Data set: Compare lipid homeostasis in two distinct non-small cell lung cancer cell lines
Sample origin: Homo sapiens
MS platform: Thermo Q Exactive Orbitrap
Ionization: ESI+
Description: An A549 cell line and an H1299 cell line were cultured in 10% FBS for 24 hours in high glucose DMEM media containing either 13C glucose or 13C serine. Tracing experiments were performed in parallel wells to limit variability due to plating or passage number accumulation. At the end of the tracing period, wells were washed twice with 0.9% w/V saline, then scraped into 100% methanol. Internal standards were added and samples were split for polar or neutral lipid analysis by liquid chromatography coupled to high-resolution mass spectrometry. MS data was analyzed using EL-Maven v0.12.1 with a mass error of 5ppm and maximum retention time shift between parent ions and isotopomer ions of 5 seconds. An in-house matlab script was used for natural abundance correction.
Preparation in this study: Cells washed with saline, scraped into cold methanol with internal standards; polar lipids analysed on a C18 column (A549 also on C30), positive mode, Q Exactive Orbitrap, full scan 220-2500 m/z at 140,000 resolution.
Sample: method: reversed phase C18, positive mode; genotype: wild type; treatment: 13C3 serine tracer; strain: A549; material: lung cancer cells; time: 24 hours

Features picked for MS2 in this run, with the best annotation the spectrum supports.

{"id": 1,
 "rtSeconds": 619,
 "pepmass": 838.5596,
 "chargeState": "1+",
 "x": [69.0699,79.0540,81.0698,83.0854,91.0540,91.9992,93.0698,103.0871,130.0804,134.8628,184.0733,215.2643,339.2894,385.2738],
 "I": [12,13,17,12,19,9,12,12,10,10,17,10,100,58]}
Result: Ion formula C46H81NO10P+; adduct and structure open. Likely class: Glycerophospholipids. (p = 0.99).
Assigned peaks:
- 69.0699 = C5H9+
- 79.0540 = C6H7+
- 81.0698 = C6H9+
- 83.0854 = C6H11+
- 91.0540 = C7H7+
- 93.0698 = C7H9+
- 184.0733 = C5H15NO4P+
- 339.2894 = C21H39O3+
- 385.2738 = C25H37O3+

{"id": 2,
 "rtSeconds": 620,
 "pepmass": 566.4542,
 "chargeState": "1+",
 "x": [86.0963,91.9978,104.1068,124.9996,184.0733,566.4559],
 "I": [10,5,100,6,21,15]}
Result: Ion C30H65NO6P+, likely [M+H]+ of C30H64NO6P; structure open. (p = 0.91).
Assigned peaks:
- 86.0963 = C5H12N+
- 104.1068 = C5H14NO+
- 124.9996 = C2H6O4P+
- 184.0733 = C5H15NO4P+
- 566.4559 = C30H65NO6P+ precursor

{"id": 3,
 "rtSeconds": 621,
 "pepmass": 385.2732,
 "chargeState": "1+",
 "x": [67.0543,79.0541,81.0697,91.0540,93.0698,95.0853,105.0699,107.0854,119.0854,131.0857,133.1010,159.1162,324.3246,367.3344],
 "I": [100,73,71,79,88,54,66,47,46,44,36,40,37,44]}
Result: Ion formula C25H37O3+; adduct and structure open. (p = 0.99).
Assigned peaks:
- 67.0543 = C5H7+
- 79.0541 = C6H7+
- 81.0697 = C6H9+
- 91.0540 = C7H7+
- 93.0698 = C7H9+
- 95.0853 = C7H11+
- 105.0699 = C8H9+
- 107.0854 = C8H11+
- 119.0854 = C9H11+
- 131.0857 = C10H11+
- 133.1010 = C10H13+
- 159.1162 = C12H15+

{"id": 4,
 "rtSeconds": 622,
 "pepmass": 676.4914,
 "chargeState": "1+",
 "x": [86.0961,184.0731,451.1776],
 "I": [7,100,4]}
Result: Level 3: PC 28:1 | C36H70NO8P | [M+H]+.
Assigned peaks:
- 86.0961 = C5H12N+
- 184.0731 = C5H15NO4P+

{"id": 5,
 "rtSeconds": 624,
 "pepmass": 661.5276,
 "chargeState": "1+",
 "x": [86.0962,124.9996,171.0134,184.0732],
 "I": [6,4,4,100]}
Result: Level 3: SM 31:1;O2 | C36H73N2O6P | [M+H]+. Only the total of carbons and double bonds is known.
Assigned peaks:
- 86.0962 = C5H12N+
- 124.9996 = C2H6O4P+
- 184.0732 = C5H15NO4P+

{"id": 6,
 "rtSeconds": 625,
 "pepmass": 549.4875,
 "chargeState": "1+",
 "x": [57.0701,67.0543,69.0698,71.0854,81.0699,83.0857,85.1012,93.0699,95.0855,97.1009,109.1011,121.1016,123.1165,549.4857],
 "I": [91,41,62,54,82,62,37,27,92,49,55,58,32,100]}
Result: Ion C35H65O4+, likely [M+H-H2O]+ of C35H66O5; structure open. Likely class: Glycerolipids. (p = 0.96).
Assigned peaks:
- 57.0701 = C4H9+
- 67.0543 = C5H7+
- 69.0698 = C5H9+
- 71.0854 = C5H11+
- 81.0699 = C6H9+
- 83.0857 = C6H11+
- 85.1012 = C6H13+
- 93.0699 = C7H9+
- 95.0855 = C7H11+
- 97.1009 = C7H13+
- 109.1011 = C8H13+
- 121.1016 = C9H13+
- 123.1165 = C9H15+
- 549.4857 = C35H65O4+ precursor

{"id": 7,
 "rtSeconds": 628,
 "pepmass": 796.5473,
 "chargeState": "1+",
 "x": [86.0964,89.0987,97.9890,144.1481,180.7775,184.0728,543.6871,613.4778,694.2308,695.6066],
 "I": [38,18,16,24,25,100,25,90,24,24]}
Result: Ion formula C42H80NNaO9P+; adduct and structure open. Likely class: Glycerophospholipids. This ion alone may not settle the call. (p = 0.91).
Assigned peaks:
- 86.0964 = C5H12N+

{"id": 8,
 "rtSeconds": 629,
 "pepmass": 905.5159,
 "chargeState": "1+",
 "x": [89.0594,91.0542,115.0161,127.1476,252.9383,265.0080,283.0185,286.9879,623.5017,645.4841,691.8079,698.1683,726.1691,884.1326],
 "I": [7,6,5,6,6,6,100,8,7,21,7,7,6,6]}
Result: [M+Na]+ of PI 38:6, C47H79O13P. (p = 0.93).
Assigned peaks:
- 91.0542 = C7H7+
- 127.1476 = C9H19+
- 265.0080 = C6H11NaO8P+
- 283.0185 = C6H13NaO9P+

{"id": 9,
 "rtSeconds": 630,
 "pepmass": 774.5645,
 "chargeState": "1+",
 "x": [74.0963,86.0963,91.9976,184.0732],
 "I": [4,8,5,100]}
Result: Ion formula C42H81NO9P+; adduct and structure open. Likely class: Glycerophospholipids. (p = 0.95).
Assigned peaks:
- 74.0963 = C4H12N+
- 86.0963 = C5H12N+
- 91.9976 = CH2NO4+
- 184.0732 = C5H15NO4P+

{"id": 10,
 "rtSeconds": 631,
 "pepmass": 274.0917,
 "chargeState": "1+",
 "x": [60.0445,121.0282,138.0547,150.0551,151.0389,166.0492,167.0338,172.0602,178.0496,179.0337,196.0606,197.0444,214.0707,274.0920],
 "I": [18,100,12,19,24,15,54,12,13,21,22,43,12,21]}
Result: Ion C11H16NO7+, likely [M+H-2H2O]+ of C11H19NO9; structure open. Likely class: Organooxygen compounds. (p = 0.91).
Assigned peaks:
- 60.0445 = C2H6NO+
- 121.0282 = C7H5O2+
- 138.0547 = C7H8NO2+
- 150.0551 = C8H8NO2+
- 151.0389 = C8H7O3+
- 166.0492 = C8H8NO3+
- 167.0338 = C8H7O4+
- 172.0602 = C7H10NO4+
- 178.0496 = C9H8NO3+ (C2H8O4 lost)
- 179.0337 = C9H7O4+ (C2H9NO3 lost)
- 196.0606 = C9H10NO4+ (C2H6O3 lost)
- 197.0444 = C9H9O5+ (C2H7NO2 lost)
- 214.0707 = C9H12NO5+ (C2H4O2 lost)
- 274.0920 = C11H16NO7+ precursor
Chance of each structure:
- N-acetylneuraminate, CC(=O)NC1C(O)CC(O)(C(=O)O)OC1C(O)C(O)CO as [M+H-2H2O]+ 30%
- 5-N-Acetyl-2-deoxy-2,3-didehydro-neuraminic acid, CC(=O)NC1C(O)C=C(C(=O)O)OC1C(O)C(O)CO as [M+H-H2O]+ 21%
- N-acetyl-2,7-anhydro-alpha-neuraminic acid, CC(=O)NC1C(O)CC2(C(=O)O)OC(C(O)CO)C1O2 as [M+H-H2O]+ 4%
- CC(=O)NC1C2CC(O)(OC1C(O)C(O)CO)C(=O)O2 as [M+H-H2O]+ 4%
- none of these 41%

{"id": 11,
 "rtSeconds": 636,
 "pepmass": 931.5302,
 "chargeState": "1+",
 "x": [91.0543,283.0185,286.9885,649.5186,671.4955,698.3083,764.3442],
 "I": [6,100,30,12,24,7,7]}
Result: Ion C49H81NaO13P+, likely [M+Na]+ of C49H81O13P; structure open. Likely class: Glycerophospholipids. (p = 0.95).
Assigned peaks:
- 91.0543 = C7H7+
- 283.0185 = C6H13NaO9P+
- 649.5186 = C43H69O4+
- 671.4955 = C36H73NaO7P+

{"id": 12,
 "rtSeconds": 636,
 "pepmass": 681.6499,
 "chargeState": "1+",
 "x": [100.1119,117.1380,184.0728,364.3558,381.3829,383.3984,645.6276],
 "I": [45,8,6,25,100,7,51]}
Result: Ion C42H85N2O4+, likely [M+H]+ of C42H84N2O4; structure open. Likely class: Fatty Acyls. (p = 0.99).
Assigned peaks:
- 100.1119 = C6H14N+
- 117.1380 = C6H17N2+
- 364.3558 = C24H46NO+
- 381.3829 = C24H49N2O+
- 383.3984 = C24H51N2O+
- 645.6276 = C42H81N2O2+ (2 H2O lost)
Chance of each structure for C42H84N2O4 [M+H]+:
- CCCCCCC(O)CCCCCCCCCCC(=O)NCCCCCCNC(=O)CCCCCCCCCCC(O)CCCCCC 30%
- none of these 70%

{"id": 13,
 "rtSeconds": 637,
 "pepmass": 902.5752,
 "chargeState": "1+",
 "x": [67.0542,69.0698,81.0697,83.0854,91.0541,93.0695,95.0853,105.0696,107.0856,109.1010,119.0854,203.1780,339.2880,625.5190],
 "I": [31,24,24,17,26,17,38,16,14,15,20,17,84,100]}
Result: Lipid: PI 38:5 (C47H81O13P, [M+NH4]+). Sum composition; the individual chains are not resolved.
Assigned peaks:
- 67.0542 = C5H7+
- 69.0698 = C5H9+
- 81.0697 = C6H9+
- 83.0854 = C6H11+
- 91.0541 = C7H7+
- 93.0695 = C7H9+
- 95.0853 = C7H11+
- 105.0696 = C8H9+
- 107.0856 = C8H11+
- 109.1010 = C8H13+
- 119.0854 = C9H11+
- 339.2880 = C21H39O3+
- 625.5190 = C41H69O4+

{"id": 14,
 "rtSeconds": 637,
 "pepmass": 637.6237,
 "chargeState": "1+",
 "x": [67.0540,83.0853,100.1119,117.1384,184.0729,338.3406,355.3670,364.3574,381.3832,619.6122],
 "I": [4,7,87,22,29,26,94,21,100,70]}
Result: Ion C40H81N2O3+, likely [M+H]+ of C40H80N2O3; structure open. Likely class: Fatty Acyls. (p = 0.98).
Assigned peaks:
- 67.0540 = C5H7+
- 83.0853 = C6H11+
- 100.1119 = C6H14N+
- 117.1384 = C6H17N2+
- 338.3406 = C22H44NO+
- 355.3670 = C22H47N2O+
- 364.3574 = C24H46NO+
- 381.3832 = C24H49N2O+
- 619.6122 = C40H79N2O2+ (H2O lost)

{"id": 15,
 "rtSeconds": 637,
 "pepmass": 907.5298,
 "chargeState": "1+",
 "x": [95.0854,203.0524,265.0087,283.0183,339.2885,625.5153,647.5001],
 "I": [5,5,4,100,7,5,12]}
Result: Ion C47H81NaO13P+, likely [M+Na]+ of C47H81O13P; structure open. Likely class: Glycerophospholipids. (p = 0.96).
Assigned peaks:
- 95.0854 = C7H11+
- 203.0524 = C6H12NaO6+
- 265.0087 = C6H11NaO8P+
- 283.0183 = C6H13NaO9P+
- 339.2885 = C21H39O3+

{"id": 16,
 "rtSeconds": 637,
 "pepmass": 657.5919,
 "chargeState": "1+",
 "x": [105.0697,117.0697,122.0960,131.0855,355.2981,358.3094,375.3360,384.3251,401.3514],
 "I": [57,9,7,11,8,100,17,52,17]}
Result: Ion formula probably C42H77N2O3+. (p = 0.65).
Assigned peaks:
- 105.0697 = C8H9+
- 117.0697 = C9H9+
- 122.0960 = C8H12N+
- 131.0855 = C10H11+
- 355.2981 = C25H39O+
- 358.3094 = C24H40NO+
- 375.3360 = C24H43N2O+
- 384.3251 = C26H42NO+
- 401.3514 = C26H45N2O+

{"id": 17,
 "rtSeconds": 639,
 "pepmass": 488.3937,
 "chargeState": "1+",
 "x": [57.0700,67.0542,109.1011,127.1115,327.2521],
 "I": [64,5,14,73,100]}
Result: Ion formula C27H54NO6+; adduct and structure open. Likely class: Glycerolipids. (p = 1.00).
Assigned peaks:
- 57.0700 = C4H9+
- 67.0542 = C5H7+
- 109.1011 = C8H13+
- 127.1115 = C8H15O+
- 327.2521 = C19H35O4+

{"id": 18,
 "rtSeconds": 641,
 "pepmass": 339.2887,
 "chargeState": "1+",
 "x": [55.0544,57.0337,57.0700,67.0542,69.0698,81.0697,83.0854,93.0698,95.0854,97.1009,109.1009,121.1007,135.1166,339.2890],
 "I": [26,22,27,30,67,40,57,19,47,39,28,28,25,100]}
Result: Ion formula C21H39O3+; adduct and structure open. Likely class: Glycerolipids. May be an in-source fragment. (p = 1.00).
Assigned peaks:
- 55.0544 = C4H7+
- 57.0337 = C3H5O+
- 57.0700 = C4H9+
- 67.0542 = C5H7+
- 69.0698 = C5H9+
- 81.0697 = C6H9+
- 83.0854 = C6H11+
- 93.0698 = C7H9+
- 95.0854 = C7H11+
- 97.1009 = C7H13+
- 109.1009 = C8H13+
- 121.1007 = C9H13+
- 135.1166 = C10H15+
- 339.2890 = C21H39O3+ precursor

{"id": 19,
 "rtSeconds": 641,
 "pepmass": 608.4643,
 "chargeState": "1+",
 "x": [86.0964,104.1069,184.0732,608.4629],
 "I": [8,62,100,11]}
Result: Lipid: LPC 24:0 (C32H66NO7P, [M+H]+).
Assigned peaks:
- 86.0964 = C5H12N+
- 104.1069 = C5H14NO+
- 184.0732 = C5H15NO4P+
- 608.4629 = C32H67NO7P+ precursor

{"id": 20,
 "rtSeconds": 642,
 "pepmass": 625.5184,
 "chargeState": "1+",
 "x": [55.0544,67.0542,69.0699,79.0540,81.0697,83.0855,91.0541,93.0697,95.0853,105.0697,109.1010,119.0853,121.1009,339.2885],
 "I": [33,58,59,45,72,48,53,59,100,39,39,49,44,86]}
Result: Ion formula C41H69O4+; adduct and structure open. Likely class: Glycerolipids. (p = 0.98).
Assigned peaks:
- 55.0544 = C4H7+
- 67.0542 = C5H7+
- 69.0699 = C5H9+
- 79.0540 = C6H7+
- 81.0697 = C6H9+
- 83.0855 = C6H11+
- 91.0541 = C7H7+
- 93.0697 = C7H9+
- 95.0853 = C7H11+
- 105.0697 = C8H9+
- 109.1010 = C8H13+
- 119.0853 = C9H11+
- 121.1009 = C9H13+
- 339.2885 = C21H39O3+

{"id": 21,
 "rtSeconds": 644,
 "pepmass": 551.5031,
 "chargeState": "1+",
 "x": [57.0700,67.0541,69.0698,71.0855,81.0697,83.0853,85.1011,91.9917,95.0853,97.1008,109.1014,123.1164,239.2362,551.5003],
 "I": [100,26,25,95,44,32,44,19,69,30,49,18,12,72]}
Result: Ion formula C35H67O4+; adduct and structure open. Likely class: Glycerolipids. (p = 1.00).
Assigned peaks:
- 57.0700 = C4H9+
- 67.0541 = C5H7+
- 69.0698 = C5H9+
- 71.0855 = C5H11+
- 81.0697 = C6H9+
- 83.0853 = C6H11+
- 85.1011 = C6H13+
- 95.0853 = C7H11+
- 97.1008 = C7H13+
- 109.1014 = C8H13+
- 123.1164 = C9H15+
- 239.2362 = C16H31O+
- 551.5003 = C35H67O4+ precursor

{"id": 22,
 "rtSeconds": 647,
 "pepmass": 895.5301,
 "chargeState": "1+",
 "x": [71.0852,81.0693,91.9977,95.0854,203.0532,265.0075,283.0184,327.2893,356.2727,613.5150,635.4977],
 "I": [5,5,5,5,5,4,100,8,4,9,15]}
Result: Ion C46H81NaO13P+, likely [M+Na]+ of C46H81O13P; structure open. Likely class: Glycerophospholipids. (p = 0.94).
Assigned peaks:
- 71.0852 = C5H11+
- 81.0693 = C6H9+
- 95.0854 = C7H11+
- 203.0532 = C6H12NaO6+
- 265.0075 = C6H11NaO8P+
- 283.0184 = C6H13NaO9P+
- 327.2893 = C20H39O3+
- 613.5150 = C38H70NaO4+

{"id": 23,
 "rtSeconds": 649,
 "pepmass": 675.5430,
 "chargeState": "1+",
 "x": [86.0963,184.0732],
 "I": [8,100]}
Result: Lipid: SM 32:1;O2 (C37H75N2O6P, [M+H]+).
Assigned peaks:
- 86.0963 = C5H12N+
- 184.0732 = C5H15NO4P+

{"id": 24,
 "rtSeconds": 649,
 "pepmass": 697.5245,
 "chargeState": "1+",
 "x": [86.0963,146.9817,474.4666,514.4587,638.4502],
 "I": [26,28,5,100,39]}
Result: [M+Na]+ of SM 32:1;O2, C37H75N2O6P. (p = 0.97).
Assigned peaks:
- 86.0963 = C5H12N+
- 146.9817 = C2H5NaO4P+
- 474.4666 = C32H60NO+
- 514.4587 = C32H61NNaO2+
- 638.4502 = C34H66NNaO6P+ (C3H9N lost)

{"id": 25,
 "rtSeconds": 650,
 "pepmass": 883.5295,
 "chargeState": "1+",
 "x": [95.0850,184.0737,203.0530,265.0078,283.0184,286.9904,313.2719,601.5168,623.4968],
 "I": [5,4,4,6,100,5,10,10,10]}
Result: Ion C45H81NaO13P+, likely [M+Na]+ of C45H81O13P; structure open. Likely class: Glycerophospholipids. (p = 0.93).
Assigned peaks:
- 95.0850 = C7H11+
- 203.0530 = C6H12NaO6+
- 265.0078 = C6H11NaO8P+
- 283.0184 = C6H13NaO9P+
- 313.2719 = C19H37O3+

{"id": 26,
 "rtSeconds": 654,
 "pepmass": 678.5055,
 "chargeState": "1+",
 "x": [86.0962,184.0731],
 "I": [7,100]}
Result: Ion C36H73NO8P+, likely [M+H]+ of C36H72NO8P; structure open. (p = 1.00).
Assigned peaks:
- 86.0962 = C5H12N+
- 184.0731 = C5H15NO4P+

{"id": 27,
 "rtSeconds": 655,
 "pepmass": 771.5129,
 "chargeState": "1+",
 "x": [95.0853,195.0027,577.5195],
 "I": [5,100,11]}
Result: Ion C40H77NaO10P+, likely [M+Na]+ of C40H77O10P; structure open. Likely class: Glycerophospholipids. (p = 0.92).
Assigned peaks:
- 95.0853 = C7H11+
- 195.0027 = C3H9NaO6P+
- 577.5195 = C37H69O4+

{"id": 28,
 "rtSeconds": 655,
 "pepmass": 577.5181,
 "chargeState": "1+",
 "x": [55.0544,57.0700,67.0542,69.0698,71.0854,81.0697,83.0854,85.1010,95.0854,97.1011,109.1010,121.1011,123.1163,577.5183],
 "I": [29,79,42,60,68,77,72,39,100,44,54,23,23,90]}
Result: Ion formula C37H69O4+; adduct and structure open. Likely class: Glycerolipids. (p = 1.00).
Assigned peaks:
- 55.0544 = C4H7+
- 57.0700 = C4H9+
- 67.0542 = C5H7+
- 69.0698 = C5H9+
- 71.0854 = C5H11+
- 81.0697 = C6H9+
- 83.0854 = C6H11+
- 85.1010 = C6H13+
- 95.0854 = C7H11+
- 97.1011 = C7H13+
- 109.1010 = C8H13+
- 121.1011 = C9H13+
- 123.1163 = C9H15+
- 577.5183 = C37H69O4+ precursor

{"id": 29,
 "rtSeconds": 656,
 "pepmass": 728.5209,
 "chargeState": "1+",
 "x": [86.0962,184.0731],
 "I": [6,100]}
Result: Fragments are those of a phosphatidylcholine. Mass fits PC 32:3, C40H74NO8P, as [M+H]+.
Assigned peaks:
- 86.0962 = C5H12N+
- 184.0731 = C5H15NO4P+

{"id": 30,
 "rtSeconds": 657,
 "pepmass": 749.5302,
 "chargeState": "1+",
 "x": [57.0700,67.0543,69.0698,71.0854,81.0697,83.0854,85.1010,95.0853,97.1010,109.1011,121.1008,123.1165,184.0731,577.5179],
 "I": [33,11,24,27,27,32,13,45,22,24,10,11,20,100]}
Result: Ion C40H78O10P+, likely [M+H]+ of C40H77O10P; structure open. Likely class: Glycerophospholipids. (p = 0.97).
Assigned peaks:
- 57.0700 = C4H9+
- 67.0543 = C5H7+
- 69.0698 = C5H9+
- 71.0854 = C5H11+
- 81.0697 = C6H9+
- 83.0854 = C6H11+
- 85.1010 = C6H13+
- 95.0853 = C7H11+
- 97.1010 = C7H13+
- 109.1011 = C8H13+
- 121.1008 = C9H13+
- 123.1165 = C9H15+
- 184.0731 = C9H12O4+•
- 577.5179 = C37H69O4+
